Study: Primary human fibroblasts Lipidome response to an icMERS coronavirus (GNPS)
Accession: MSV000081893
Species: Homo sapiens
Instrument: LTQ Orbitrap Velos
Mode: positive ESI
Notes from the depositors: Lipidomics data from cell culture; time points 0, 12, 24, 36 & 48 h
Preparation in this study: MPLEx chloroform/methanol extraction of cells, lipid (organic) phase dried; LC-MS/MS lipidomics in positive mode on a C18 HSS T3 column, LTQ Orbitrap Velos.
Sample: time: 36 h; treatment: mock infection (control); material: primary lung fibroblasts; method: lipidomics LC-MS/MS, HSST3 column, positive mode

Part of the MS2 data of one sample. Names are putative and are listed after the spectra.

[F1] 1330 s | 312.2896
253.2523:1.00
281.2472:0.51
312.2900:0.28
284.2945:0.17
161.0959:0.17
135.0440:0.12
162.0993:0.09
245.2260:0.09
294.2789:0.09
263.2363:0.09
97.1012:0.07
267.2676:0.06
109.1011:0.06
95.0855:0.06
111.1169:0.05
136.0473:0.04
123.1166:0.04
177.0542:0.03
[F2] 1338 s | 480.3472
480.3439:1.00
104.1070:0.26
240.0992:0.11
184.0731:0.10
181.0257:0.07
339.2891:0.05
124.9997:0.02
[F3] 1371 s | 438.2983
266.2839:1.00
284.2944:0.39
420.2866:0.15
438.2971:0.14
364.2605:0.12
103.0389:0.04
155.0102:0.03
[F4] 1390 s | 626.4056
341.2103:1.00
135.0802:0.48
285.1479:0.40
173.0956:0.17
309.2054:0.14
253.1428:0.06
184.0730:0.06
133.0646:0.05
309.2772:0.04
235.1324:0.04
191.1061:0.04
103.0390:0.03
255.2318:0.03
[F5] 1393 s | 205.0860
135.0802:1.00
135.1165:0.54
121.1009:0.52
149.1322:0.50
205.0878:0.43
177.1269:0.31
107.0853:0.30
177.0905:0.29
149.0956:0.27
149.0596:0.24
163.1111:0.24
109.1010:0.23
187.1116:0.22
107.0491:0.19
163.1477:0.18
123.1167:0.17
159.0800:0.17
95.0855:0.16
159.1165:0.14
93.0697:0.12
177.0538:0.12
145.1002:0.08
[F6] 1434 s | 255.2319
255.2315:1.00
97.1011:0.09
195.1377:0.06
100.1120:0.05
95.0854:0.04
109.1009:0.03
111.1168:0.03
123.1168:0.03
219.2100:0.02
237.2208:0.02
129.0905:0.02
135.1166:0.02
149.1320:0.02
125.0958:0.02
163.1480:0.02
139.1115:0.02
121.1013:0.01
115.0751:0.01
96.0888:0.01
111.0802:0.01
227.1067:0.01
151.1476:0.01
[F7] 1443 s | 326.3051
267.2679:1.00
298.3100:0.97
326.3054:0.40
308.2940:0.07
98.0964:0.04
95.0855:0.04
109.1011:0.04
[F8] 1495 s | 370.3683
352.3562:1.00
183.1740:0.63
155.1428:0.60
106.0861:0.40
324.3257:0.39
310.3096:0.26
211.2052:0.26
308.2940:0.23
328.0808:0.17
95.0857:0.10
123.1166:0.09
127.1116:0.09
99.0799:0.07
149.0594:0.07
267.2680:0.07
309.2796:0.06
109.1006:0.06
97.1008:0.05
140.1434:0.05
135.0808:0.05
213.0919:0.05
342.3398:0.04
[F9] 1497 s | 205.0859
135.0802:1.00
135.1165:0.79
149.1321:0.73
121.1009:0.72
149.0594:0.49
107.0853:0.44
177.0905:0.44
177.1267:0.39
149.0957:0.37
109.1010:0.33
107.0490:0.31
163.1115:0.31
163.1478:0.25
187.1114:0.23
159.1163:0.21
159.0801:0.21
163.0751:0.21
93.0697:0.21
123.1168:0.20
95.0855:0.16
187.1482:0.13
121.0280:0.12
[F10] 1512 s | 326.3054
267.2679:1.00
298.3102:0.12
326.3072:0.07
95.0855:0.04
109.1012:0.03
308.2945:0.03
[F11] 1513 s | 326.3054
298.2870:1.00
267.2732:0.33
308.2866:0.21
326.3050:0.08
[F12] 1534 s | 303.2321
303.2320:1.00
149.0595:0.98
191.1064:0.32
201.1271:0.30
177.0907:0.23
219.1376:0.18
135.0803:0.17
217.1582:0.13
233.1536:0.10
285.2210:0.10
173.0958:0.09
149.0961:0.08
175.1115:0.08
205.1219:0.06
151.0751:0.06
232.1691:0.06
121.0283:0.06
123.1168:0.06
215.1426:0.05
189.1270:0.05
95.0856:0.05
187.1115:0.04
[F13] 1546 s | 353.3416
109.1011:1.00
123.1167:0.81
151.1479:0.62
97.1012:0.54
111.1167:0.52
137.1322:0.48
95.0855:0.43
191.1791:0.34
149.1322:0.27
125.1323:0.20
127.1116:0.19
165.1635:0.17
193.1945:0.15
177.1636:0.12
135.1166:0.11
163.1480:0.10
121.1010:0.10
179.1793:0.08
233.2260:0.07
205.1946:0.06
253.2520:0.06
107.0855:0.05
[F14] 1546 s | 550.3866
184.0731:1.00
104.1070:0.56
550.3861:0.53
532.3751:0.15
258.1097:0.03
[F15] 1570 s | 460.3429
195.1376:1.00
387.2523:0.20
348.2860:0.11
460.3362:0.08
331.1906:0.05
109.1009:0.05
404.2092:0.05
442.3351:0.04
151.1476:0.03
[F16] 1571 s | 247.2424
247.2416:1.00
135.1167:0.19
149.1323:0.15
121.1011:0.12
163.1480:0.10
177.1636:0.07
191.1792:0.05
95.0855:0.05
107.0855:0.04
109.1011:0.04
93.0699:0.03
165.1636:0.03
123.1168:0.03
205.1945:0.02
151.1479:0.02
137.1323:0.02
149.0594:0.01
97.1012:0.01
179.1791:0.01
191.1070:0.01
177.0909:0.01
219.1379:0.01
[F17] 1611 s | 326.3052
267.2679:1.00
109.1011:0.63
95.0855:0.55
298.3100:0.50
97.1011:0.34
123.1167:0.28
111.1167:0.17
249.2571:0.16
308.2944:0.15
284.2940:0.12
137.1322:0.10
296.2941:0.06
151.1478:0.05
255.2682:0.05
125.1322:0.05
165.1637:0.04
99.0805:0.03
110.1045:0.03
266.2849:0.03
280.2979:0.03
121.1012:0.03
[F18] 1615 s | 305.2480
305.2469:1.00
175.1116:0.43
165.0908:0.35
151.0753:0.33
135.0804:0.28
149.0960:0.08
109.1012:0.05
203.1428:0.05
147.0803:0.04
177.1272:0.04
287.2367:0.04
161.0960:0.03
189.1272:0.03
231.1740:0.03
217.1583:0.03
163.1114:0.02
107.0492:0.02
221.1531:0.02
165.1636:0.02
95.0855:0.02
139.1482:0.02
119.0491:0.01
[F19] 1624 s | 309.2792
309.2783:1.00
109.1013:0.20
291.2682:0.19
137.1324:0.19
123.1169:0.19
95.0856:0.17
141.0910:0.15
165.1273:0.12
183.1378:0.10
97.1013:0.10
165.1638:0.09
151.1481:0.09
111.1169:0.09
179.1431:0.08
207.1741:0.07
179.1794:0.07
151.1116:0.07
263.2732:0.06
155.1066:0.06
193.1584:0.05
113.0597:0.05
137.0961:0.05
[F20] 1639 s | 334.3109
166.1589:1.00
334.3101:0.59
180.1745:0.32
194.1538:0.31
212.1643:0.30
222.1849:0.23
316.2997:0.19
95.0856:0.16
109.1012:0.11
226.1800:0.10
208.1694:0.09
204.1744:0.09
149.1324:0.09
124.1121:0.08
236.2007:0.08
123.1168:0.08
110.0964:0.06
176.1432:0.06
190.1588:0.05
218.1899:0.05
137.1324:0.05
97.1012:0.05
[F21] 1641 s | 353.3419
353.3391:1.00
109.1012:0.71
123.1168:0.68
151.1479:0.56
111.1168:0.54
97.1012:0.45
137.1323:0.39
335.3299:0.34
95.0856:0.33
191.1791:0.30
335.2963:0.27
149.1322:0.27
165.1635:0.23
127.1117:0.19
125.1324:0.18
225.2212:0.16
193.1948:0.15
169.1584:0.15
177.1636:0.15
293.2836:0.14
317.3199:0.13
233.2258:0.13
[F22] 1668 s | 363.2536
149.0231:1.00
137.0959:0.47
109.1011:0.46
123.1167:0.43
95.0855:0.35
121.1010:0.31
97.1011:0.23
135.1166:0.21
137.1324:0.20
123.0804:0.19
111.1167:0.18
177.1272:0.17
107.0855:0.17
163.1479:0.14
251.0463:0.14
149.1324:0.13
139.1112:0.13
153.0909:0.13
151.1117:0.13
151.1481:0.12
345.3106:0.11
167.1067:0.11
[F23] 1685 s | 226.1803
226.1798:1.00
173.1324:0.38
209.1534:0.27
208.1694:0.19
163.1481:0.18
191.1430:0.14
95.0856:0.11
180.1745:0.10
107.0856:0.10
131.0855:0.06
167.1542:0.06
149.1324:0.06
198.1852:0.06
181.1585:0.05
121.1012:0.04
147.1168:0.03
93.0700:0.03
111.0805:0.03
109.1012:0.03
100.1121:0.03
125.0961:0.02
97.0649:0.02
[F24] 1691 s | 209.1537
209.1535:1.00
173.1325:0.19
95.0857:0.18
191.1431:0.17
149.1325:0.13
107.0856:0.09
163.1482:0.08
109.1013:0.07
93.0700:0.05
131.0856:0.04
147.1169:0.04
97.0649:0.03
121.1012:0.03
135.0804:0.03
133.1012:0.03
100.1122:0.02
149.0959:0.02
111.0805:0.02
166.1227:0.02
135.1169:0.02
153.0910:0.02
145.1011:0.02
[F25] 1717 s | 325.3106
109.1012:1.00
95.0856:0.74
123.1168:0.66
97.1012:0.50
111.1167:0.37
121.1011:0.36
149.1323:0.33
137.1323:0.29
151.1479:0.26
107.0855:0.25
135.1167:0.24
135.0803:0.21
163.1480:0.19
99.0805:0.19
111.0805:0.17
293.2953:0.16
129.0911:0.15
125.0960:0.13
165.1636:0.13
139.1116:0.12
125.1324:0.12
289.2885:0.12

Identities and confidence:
F1 (312.2896): Main product ions: 294.2789 C19H36NO+, 284.2945 C18H38NO+, 281.2472 C18H33O2+, 263.2363 C18H31O+, 253.2523 C17H33O+, 245.2260 C18H29+. Likely formula C19H37NO2 ([M+H]+, ion C19H38NO2+). Estimated probability 0.95.
F2 (480.3472): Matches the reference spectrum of LPC O-16:1: C24H50NO6P, ion [M+H]+. (ether lysophosphatidylcholine)
F3 (438.2983): C21H44NO6P, seen as [M+H]+: LPE O-16:1.
F4 (626.4056): Likely formula C37H52O7 ([M+NH4]+, ion C37H56NO7+). Estimated probability 0.95.
F5 (205.0860): Composition C12H13O3+; not identified further.
F6 (255.2319): Composition C16H31O2+; not identified further.
F7 (326.3051): Likely formula C20H39NO2 ([M+H]+, ion C20H40NO2+).
Structure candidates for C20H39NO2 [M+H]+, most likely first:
N-(2-oxoethyl)octadecanamide, CCCCCCCCCCCCCCCCCC(=O)NCC=O, p=0.17
other, p=0.83
F8 (370.3683): Composition C23H48NO2+; not identified further. Estimated probability 0.98.
Structure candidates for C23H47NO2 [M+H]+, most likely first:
CCCCCCCCCCCCCCCCCNCCCCCC(=O)O, p=0.05
2-[2-hydroxyethyl(nonadec-1-enyl)amino]ethanol, CCCCCCCCCCCCCCCCCC=CN(CCO)CCO, p=0.05
other, p=0.90
F9 (205.0859): Composition C12H13O3+; not identified further. Estimated probability 0.94.
F10 (326.3054): Likely formula C20H39NO2 ([M+H]+, ion C20H40NO2+).
Structure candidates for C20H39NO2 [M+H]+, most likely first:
N-(2-oxoethyl)octadecanamide, CCCCCCCCCCCCCCCCCC(=O)NCC=O, p=0.13
other, p=0.87
F11 (326.3054): Composition C20H40NO2+; not identified further. Estimated probability 0.96.
F12 (303.2321): Fragment formulas: 219.1376 C14H19O2+, 201.1271 C14H17O+, 191.1064 C12H15O2+, 177.0907 C11H13O2+, 149.0595 C9H9O2+, 135.0803 C9H11O+. Composition C20H31O2+; not identified further. Estimated probability 0.99.
F13 (353.3416): Fragment formulas: 151.1479 C11H19+, 137.1322 C10H17+, 123.1167 C9H15+, 111.1167 C8H15+, 109.1011 C8H13+, 97.1012 C7H13+. Likely formula C23H44O2 ([M+H]+, ion C23H45O2+). Estimated probability 0.93.
F14 (550.3866): Fragment formulas: 532.3751 C28H55NO6P+, 184.0731 C5H15NO4P+, 104.1070 C5H14NO+. lysophosphatidylcholine; LPC 20:1; C28H56NO7P; [M+H]+.
F15 (460.3429): Composition C28H46NO4+; not identified further. Estimated probability 0.93.
Structure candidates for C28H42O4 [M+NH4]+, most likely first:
CC(C)(C)c1cc(OOc2cc(C(C)(C)C)c(O)c(C(C)(C)C)c2)cc(C(C)(C)C)c1O, p=0.21
other, p=0.79
F16 (247.2424): Composition C18H31+; not identified further. Estimated probability 1.00.
F17 (326.3052): Likely formula C20H39NO2 ([M+H]+, ion C20H40NO2+).
Structure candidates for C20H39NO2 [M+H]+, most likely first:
N-(2-oxoethyl)octadecanamide, CCCCCCCCCCCCCCCCCC(=O)NCC=O, p=0.20
other, p=0.80
F18 (305.2480): Composition C20H33O2+; not identified further. Estimated probability 1.00.
F19 (309.2792): Composition C20H37O2+; not identified further. Possibly formed in the source. Estimated probability 1.00.
F20 (334.3109): Composition C22H40NO+; not identified further.
F21 (353.3419): Likely formula C23H44O2 ([M+H]+, ion C23H45O2+).
F22 (363.2536): Likely formula C22H34O4 ([M+H]+, ion C22H35O4+). Estimated probability 0.91.
F23 (226.1803): Composition C13H24NO2+; not identified further.
F24 (209.1537): Composition C13H21O2+; not identified further.
F25 (325.3106): Fragment formulas: 123.1168 C9H15+, 121.1011 C9H13+, 111.1167 C8H15+, 109.1012 C8H13+, 97.1012 C7H13+, 95.0856 C7H11+. Likely formula C21H40O2 ([M+H]+, ion C21H41O2+). Estimated probability 0.91.
